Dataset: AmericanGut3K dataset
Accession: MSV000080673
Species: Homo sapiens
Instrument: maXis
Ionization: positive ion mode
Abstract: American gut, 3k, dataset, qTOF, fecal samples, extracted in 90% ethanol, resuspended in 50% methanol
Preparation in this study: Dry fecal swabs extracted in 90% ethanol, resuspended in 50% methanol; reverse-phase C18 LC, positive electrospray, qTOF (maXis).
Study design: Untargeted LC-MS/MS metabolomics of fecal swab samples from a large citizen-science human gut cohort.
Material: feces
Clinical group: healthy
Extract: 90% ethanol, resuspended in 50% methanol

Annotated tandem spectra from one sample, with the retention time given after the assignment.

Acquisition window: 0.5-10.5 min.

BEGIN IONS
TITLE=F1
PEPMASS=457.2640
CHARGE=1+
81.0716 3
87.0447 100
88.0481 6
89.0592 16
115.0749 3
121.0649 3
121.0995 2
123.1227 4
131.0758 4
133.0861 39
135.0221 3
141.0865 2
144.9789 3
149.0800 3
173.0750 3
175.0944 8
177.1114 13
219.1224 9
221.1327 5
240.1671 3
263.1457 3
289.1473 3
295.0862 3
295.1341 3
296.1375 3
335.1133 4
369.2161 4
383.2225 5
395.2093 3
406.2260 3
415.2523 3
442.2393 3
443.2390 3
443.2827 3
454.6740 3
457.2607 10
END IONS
C20H41O11+; most likely C20H40O11 as [M+H]+. No structure assigned. Class: Organooxygen compounds. Estimated probability 0.90. Elutes at 188 s.
Fragment ions: 457.2607: C20H41O11+ precursor | 221.1327: C17H17+ | 219.1224: C10H19O5+ | 89.0592: C4H9O2+ | 87.0447: C4H7O2+
Candidates for C20H40O11 [M+H]+, with the chance of each: CC(=O)OCCOCCOCCOCCOCCOCCOCCOCCOCCO (in silico): 20% | COC(=O)CCOCCOCCOCCOCCOCCOCCOCCOCCO: 4% | something else: 76%

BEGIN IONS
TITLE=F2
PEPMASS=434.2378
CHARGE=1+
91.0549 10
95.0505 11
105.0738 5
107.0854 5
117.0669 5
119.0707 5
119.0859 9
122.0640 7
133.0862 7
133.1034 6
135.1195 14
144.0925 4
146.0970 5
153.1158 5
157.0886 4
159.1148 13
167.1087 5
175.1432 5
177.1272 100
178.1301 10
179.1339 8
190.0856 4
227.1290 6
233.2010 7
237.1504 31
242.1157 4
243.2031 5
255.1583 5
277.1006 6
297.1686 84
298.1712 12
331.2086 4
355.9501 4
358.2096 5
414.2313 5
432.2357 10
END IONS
Ion formula C20H36NO9+; adduct and structure open. Estimated probability 0.99. Elutes at 280 s.
Fragment ions: 297.1686: C16H25O5+ (loss of C4H11NO4) | 255.1583: C14H23O4+ (loss of C6H13NO5) | 237.1504: C17H19N+• | 190.0856: C11H12NO2+ | 177.1272: C12H17O+ | 119.0859: C9H11+ | 119.0707: C5H11O3+ | 107.0854: C8H11+ | 91.0549: C7H7+

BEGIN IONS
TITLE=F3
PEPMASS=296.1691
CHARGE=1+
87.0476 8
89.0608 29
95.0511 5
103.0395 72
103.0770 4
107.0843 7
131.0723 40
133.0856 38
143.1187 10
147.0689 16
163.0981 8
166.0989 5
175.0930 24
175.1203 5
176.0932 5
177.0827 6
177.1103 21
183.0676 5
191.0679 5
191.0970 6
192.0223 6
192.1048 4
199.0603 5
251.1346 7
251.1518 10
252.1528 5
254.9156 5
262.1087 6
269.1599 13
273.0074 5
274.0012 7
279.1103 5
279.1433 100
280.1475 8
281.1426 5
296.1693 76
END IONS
Ion formula C12H26NO7+; adduct and structure open. Estimated probability 0.98. Elutes at 157 s.
Fragment ions: 296.1693: C12H26NO7+ precursor | 279.1433: C12H23O7+ (loss of NH3) | 269.1599: C11H25O7+ (loss of HCN) | 107.0843: C8H11+ (loss of C4H15NO7) | 103.0395: C4H7O3+ (loss of C8H19NO4)

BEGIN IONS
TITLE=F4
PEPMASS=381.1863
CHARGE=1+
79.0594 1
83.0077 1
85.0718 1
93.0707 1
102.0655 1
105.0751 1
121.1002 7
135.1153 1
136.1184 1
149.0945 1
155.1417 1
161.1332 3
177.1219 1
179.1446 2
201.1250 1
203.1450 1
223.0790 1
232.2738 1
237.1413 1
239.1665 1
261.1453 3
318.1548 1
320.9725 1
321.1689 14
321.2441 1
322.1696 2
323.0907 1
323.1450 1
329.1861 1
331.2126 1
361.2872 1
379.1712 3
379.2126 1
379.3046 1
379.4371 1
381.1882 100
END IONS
C18H30NaO7+; most likely C18H30O7 as [M+Na]+. No structure assigned. Class: Carboxylic acids and derivatives. Estimated probability 0.93. Elutes at 285 s.
Fragment ions: 381.1882: C18H30NaO7+ precursor | 323.1450: C15H24NaO6+ (loss of C3H6O) | 321.1689: C18H25O5+ (loss of H5NaO2) | 261.1453: C14H22NaO3+ (loss of C4H8O4) | 201.1250: C12H18NaO+ (loss of C6H12O6) | 161.1332: C12H17+ | 121.1002: C9H13+
Candidates for C18H30O7 [M+Na]+, with the chance of each: 2-[6-(2,4-diacetyloxybutyl)-3-methyloxan-2-yl]ethyl acetate, CC(=O)OCCC(CC1CCC(C)C(CCOC(C)=O)O1)OC(C)=O: 18% | something else: 82%

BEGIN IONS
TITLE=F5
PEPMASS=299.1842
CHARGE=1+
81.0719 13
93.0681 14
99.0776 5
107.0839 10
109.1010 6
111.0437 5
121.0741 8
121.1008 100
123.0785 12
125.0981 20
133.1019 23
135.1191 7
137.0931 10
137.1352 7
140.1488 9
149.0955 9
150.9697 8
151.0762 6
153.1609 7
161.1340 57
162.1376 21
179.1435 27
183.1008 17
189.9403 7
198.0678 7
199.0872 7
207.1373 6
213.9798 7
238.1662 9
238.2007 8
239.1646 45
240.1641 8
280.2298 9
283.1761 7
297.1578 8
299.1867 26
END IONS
Ion formula C16H27O5+; adduct and structure open. Estimated probability 0.94. Elutes at 284 s.
Fragment ions: 299.1867: C16H27O5+ precursor | 239.1646: C14H23O3+ (loss of C2H4O2) | 207.1373: C13H19O2+ (loss of C3H8O3) | 183.1008: C10H15O3+ (loss of C6H12O2) | 179.1435: C12H19O+ (loss of C4H8O4) | 149.0955: C10H13O+ (loss of C6H14O4) | 121.1008: C9H13+ (loss of C7H14O5) | 111.0437: C6H7O2+ (loss of C10H20O3) | 109.1010: C8H13+ (loss of C8H14O5)
Candidates for C16H26O5 [M+H]+, with the chance of each: COC1OC(OC(C)=O)C23OCCC2C(C)CCC3C1C: 38% | CC1(C)OC2CCC3(C)OC(=O)OCC3C2(C)CCC1O: 3% | something else: 59%

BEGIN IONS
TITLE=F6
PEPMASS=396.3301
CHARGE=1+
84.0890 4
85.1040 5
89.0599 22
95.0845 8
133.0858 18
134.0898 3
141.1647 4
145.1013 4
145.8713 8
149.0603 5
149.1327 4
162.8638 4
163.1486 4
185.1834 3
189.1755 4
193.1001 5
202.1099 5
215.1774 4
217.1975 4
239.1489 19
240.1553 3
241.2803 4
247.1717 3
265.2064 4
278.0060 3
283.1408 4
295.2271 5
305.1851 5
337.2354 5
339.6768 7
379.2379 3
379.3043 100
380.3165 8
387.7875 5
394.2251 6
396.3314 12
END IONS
C20H46NO6+; most likely C20H42O6 as [M+NH4]+. No structure assigned. Class: Organooxygen compounds. Estimated probability 0.90. Elutes at 359 s.
Fragment ions: 396.3314: C20H46NO6+ precursor | 379.3043: C20H43O6+ (loss of NH3) | 239.1489: C10H23O6+ (loss of C10H23N) | 163.1486: C12H19+ | 95.0845: C7H11+ | 89.0599: C4H9O2+
Candidates for C20H42O6 [M+NH4]+, with the chance of each: 2-[2-[2-[2-(2-decoxyethoxy)ethoxy]ethoxy]ethoxy]ethanol, CCCCCCCCCCOCCOCCOCCOCCOCCO: 34% | CC(C)CCCCCCCOCCOCCOCCOCCOCCO: 11% | CCCCCCC(C)CCOCCOCCOCCOCCOCCO: 5% | CCCCC(C)CCCCOCCOCCOCCOCCOCCO: 5% | CCCCCCCC(C)COCCOCCOCCOCCOCCO: 5% | something else: 40%
